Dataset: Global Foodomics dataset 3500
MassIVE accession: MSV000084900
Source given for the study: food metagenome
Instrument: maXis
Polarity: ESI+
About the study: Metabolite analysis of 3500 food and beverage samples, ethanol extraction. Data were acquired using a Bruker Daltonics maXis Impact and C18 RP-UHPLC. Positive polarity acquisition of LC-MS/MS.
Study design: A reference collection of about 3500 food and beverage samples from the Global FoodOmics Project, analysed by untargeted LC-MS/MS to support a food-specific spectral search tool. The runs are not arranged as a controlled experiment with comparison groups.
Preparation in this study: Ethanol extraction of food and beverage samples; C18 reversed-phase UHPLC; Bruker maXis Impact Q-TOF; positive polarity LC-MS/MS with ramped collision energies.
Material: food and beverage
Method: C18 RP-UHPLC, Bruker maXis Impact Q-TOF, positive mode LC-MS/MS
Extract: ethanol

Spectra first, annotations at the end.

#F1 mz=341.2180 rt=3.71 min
Dominant (50-100%)	278.149 [C14H20N3O3+], 236.140 [C12H18N3O2+], 229.155 [C11H21N2O3+], 226.155 [C11H20N3O2+], 195.076 [C9H11N2O3+], 129.102 [C6H13N2O+], 70.066 [C4H8N+]
Major (15-50%)	339.237, 323.170, 306.145, 270.180, 264.135 [C13H18N3O3+], 224.176 [C12H22N3O+], 86.097 [C5H12N+], 84.081 [C5H10N+]
Minor (4-15%)	279.154, 237.143, 183.112, 167.082 [C8H11N2O2+], 139.086 [C7H11N2O+], 125.071 [C6H9N2O+], 87.056 [C3H7N2O+]
#F2 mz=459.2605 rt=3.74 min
Dominant (50-100%)	360.192 [C19H26N3O4+], 263.139 [C14H19N2O3+]
Major (15-50%)	361.195, 264.143, 197.128 [C10H17N2O2+], 169.134 [C9H17N2O+]
Minor (4-15%)	195.113 [C10H15N2O2+], 170.137, 136.075 [C8H10NO+], 129.104, 126.056 [C6H8NO2+], 98.059 [C5H8NO+], 70.066
#F3 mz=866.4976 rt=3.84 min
Dominant (50-100%)	866.498 [C40H68N9O12+ precursor]
Major (15-50%)	753.416, 751.433 [C35H59N8O10+]
Minor (4-15%)	754.420, 752.434, 733.418 [C39H55N7O7+•], 699.412, 698.407 [C32H56N7O10+], 656.360 [C24H50N9O12+], 650.384, 638.353, 541.297, 537.301 [C24H45N2O11+], 522.325 [C21H44N7O8+], 421.281, 409.247 [C21H29N8O+], 308.199 [C18H28O4+•], 211.144 [C11H19N2O2+], 183.148 [C10H19N2O+]
Trace (0-4%)	651.393 [C28H55N6O11+], 567.312, 393.286 [C21H37N4O3+]
#F4 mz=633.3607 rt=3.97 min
Dominant (50-100%)	633.361 [C31H49N6O8+ precursor], 520.276 [C25H38N5O7+], 226.118 [C10H16N3O3+]
Major (15-50%)	521.281, 503.253, 502.266 [C25H36N5O6+], 405.213 [C20H29N4O5+], 389.183 [C21H27NO6+•], 339.203 [C16H27N4O4+], 247.108 [C13H15N2O3+], 211.143 [C11H19N2O2+], 198.124 [C9H16N3O2+], 183.150 [C10H19N2O+]
Minor (4-15%)	474.271 [C24H36N5O5+], 423.225, 321.191 [C15H29O7+], 295.163, 264.134 [C13H18N3O3+], 227.121, 136.076 [C8H10NO+], 132.102 [C6H14NO2+], 101.071 [C4H9N2O+]
#F5 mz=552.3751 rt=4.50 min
Dominant (50-100%)	229.154 [C11H21N2O3+]
Major (15-50%)	211.144 [C11H19N2O2+], 183.149 [C10H19N2O+]
Minor (4-15%)	552.375 [C28H50N5O6+ precursor], 439.292 [C22H39N4O5+], 342.239 [C17H32N3O4+], 324.228 [C17H30N3O3+], 230.158, 212.147, 86.097 [C5H12N+], 70.066 [C4H8N+]
#F6 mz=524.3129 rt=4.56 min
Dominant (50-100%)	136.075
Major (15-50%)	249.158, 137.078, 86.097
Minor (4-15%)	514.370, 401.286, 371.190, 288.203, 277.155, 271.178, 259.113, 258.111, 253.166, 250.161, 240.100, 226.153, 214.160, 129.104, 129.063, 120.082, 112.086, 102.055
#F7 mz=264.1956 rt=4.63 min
Dominant (50-100%)	133.101 [C10H13+]
Major (15-50%)	105.070 [C8H9+]
Minor (4-15%)	134.104, 131.088, 118.078, 91.056
#F8 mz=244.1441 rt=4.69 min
Dominant (50-100%)	244.144 [C14H18N3O+ precursor], 174.128 [C12H16N+], 132.080 [C9H10N+]
Major (15-50%)	229.121 [C13H15N3O+•], 228.113 [C13H14N3O+], 214.098 [C12H12N3O+], 202.098 [C11H12N3O+], 133.101 [C10H13+], 131.073 [C9H9N+•], 130.066 [C9H8N+]
Minor (4-15%)	216.149 [C13H18N3+], 203.098, 175.131, 159.104 [C11H13N+•], 158.098, 144.080 [C10H10N+], 117.059, 115.055 [C9H7+], 105.069 [C8H9+]
Trace (0-4%)	172.113 [C12H14N+], 157.074, 134.106
#F9 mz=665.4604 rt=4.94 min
Dominant (50-100%)	342.239 [C17H32N3O4+], 211.145 [C11H19N2O2+], 183.149 [C10H19N2O+]
Major (15-50%)	665.460 [C34H61N6O7+ precursor], 622.029, 343.243, 324.229 [C17H30N3O3+]
Minor (4-15%)	623.033, 552.375 [C28H50N5O6+], 455.322, 405.213 [C20H29N4O5+], 306.219, 292.128, 277.155 [C15H21N2O3+], 258.108 [C10H16N3O5+], 249.163 [C19H21+], 245.187 [C12H25N2O3+], 231.172, 212.146, 184.152, 136.075 [C8H10NO+], 86.098
#F10 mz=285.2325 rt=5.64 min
Dominant (50-100%)	133.101 [C10H13+]
Major (15-50%)	105.070 [C8H9+]
Minor (4-15%)	285.232 [C19H29N2+ precursor], 134.104
#F11 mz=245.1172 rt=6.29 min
Dominant (50-100%)	245.117 [C15H17O3+ precursor], 203.070 [C12H11O3+], 171.118
Major (15-50%)	230.093 [C14H14O3+•], 229.087 [C14H13O3+], 199.112 [C14H15O+], 157.100, 157.064, 156.094 [C12H12+•], 142.077, 141.071 [C11H9+], 131.050 [C9H7O+], 129.070 [C10H9+], 115.055 [C9H7+]
Minor (4-15%)	204.071, 172.119, 169.065 [C12H9O+], 143.089, 132.053, 130.072, 128.062 [C10H8+•], 103.053
#F12 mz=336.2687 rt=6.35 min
Dominant (50-100%)	133.101 [C10H13+]
Major (15-50%)	336.269 [C24H34N+ precursor], 105.070 [C8H9+]
Minor (4-15%)	202.158, 134.104, 118.079
#F13 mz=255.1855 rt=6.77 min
Dominant (50-100%)	255.186 [C17H23N2+ precursor]
Major (15-50%)	240.164, 239.155 [C16H19N2+], 135.091 [C8H11N2+]
Minor (4-15%)	131.003
#F14 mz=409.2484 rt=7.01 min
Dominant (50-100%)	262.181 [C16H24NO2+]
Major (15-50%)	263.182, 216.175 [C15H22N+]
Minor (4-15%)	133.102, 120.083
#F15 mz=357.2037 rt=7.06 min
Dominant (50-100%)	257.151 [C15H22NaO2+], 133.101 [C10H13+], 119.085 [C9H11+]
Major (15-50%)	217.158 [C15H21O+], 189.164 [C14H21+], 175.148 [C13H19+], 175.112 [C12H15O+], 161.096 [C11H13O+], 157.101 [C12H13+], 147.116 [C11H15+], 121.101 [C9H13+], 107.085 [C8H11+], 105.070 [C8H9+], 93.070 [C7H9+]
Minor (4-15%)	357.202 [C20H30NaO4+ precursor], 275.159, 258.155, 199.148 [C15H19+], 177.127 [C12H17O+], 137.095 [C9H13O+], 135.080 [C9H11O+], 125.096 [C8H13O+]
#F16 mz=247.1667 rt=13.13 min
Dominant (50-100%)	124.086 [C6H10N3+]
Major (15-50%)	148.085
Minor (4-15%)	230.141 [C12H16N5+], 189.115 [C10H13N4+], 165.115, 125.088, 107.059

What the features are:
F1 (341.2180): Ion C16H29N4O4+, likely [M+H]+ of C16H28N4O4; structure open.
F2 (459.2605): Ion C24H35N4O5+, likely [M+H]+ of C24H34N4O5; structure open. Class: Polypeptides. Estimated probability 0.98.
Ranked candidates for C24H34N4O5 [M+H]+: CC(C)C(N)C(=O)N1CCCC1C(=O)N1CCCC1C(=O)NC(Cc1ccccc1)C(=O)O (in silico): 22%; something else: 78%
F3 (866.4976): Ion C40H68N9O12+, likely [M+H]+ of C40H67N9O12; structure open. Class: Polypeptides. Estimated probability 0.92.
Ranked candidates for C40H67N9O12 [M+H]+: CCC(C)C(N)C(=O)N1CCCC1C(=O)N1CCCC1C(=O)NC(CC(C)C)C(=O)NC(C(=O)NC(CCC(N)=O)C(=O)NC(C(=O)N1CCCC1C(=O)O)C(C)O)C(C)O: 10%; something else: 90%
F4 (633.3607): Ion C31H49N6O8+, likely [M+H]+ of C31H48N6O8; structure open. Class: Polypeptides. Estimated probability 1.00.
Ranked candidates for C31H48N6O8 [M+H]+: CC(C)CC(N)C(=O)N1CCCC1C(=O)NC(CCC(N)=O)C(=O)NC(Cc1ccc(O)cc1)C(=O)NC(CC(C)C)C(=O)O: 13%; CCC(C)C(N)C(=O)N1CCCC1C(=O)NC(CCC(N)=O)C(=O)NC(Cc1ccc(O)cc1)C(=O)NC(C(=O)O)C(C)CC (in silico): 7%; CCC(C)C(N)C(=O)N1CCCC1C(=O)NC(CCC(N)=O)C(=O)NC(Cc1ccc(O)cc1)C(=O)NC(CC(C)C)C(=O)O (in silico): 4%; something else: 76%
F5 (552.3751): Ion C28H50N5O6+, likely [M+H]+ of C28H49N5O6; structure open. Class: Carboxylic acids and derivatives.
Ranked candidates for C28H49N5O6 [M+H]+: CC(C)CC(N)C(=O)N1CCCC1C(=O)NC(CC(C)C)C(=O)N1CCCC1C(=O)NC(CC(C)C)C(=O)O: 33%; CCC(C)C(N)C(=O)N1CCCC1C(=O)NC(C(=O)N1CCCC1C(=O)NC(C(=O)O)C(C)CC)C(C)CC (in silico): 10%; something else: 57%
F6 (524.3129): No confident match or formula.
F7 (264.1956): The ion is C16H26NO2+.
F8 (244.1441): Ion C14H18N3O+, likely [M+H]+ of C14H17N3O; structure open.
Ranked candidates for C14H17N3O [M+H]+: CC(C)c1ccc(C=C2C(=O)N=C(N)N2C)cc1: 15%; something else: 85%
F9 (665.4604): Ion C34H61N6O7+, likely [M+H]+ of C34H60N6O7; structure open. Estimated probability 0.97.
F10 (285.2325): The ion is C19H29N2+. Estimated probability 0.94.
Ranked candidates for C19H28N2 [M+H]+: CC(C)c1ccc(C2N3CC4(C)CN2CC(C)(C3)C4)cc1: 18%; something else: 82%
F11 (245.1172): Ion C15H17O3+, likely [M+H]+ of C15H16O3; structure open. Estimated probability 0.95.
F12 (336.2687): The ion is C24H34N+.
F13 (255.1855): [M+H]+ of C17H22N2: 4,4'-Methylenebis(N,N-dimethylaniline), CN(C)c1ccc(Cc2ccc(N(C)C)cc2)cc1. Class: Benzene and substituted derivatives. Estimated probability 0.96.
Ranked candidates for C17H22N2 [M+H]+: 4,4'-Methylenebis(N,N-dimethylaniline), CN(C)c1ccc(Cc2ccc(N(C)C)cc2)cc1: 96%; something else: 4%
F14 (409.2484): The ion is C25H33N2O3+. Estimated probability 0.93.
F15 (357.2037): Ion C20H30NaO4+, likely [M+Na]+ of C20H30O4; structure open.
Ranked candidates for C20H30O4 [M+Na]+: Crispanone, CC=C(C)C(=O)OC1C=C(C)CCC2(O)C(C(C)C)CC(=O)C12C: 18%; Lapidine, CC=C(C)C(=O)OC1CC(C)=CC(=O)C2(C)CCC(O)(C(C)C)C12: 9%; something else: 73%
F16 (247.1667): The ion is C12H19N6+. Another ion of the same compound would help confirm this. Estimated probability 0.98.
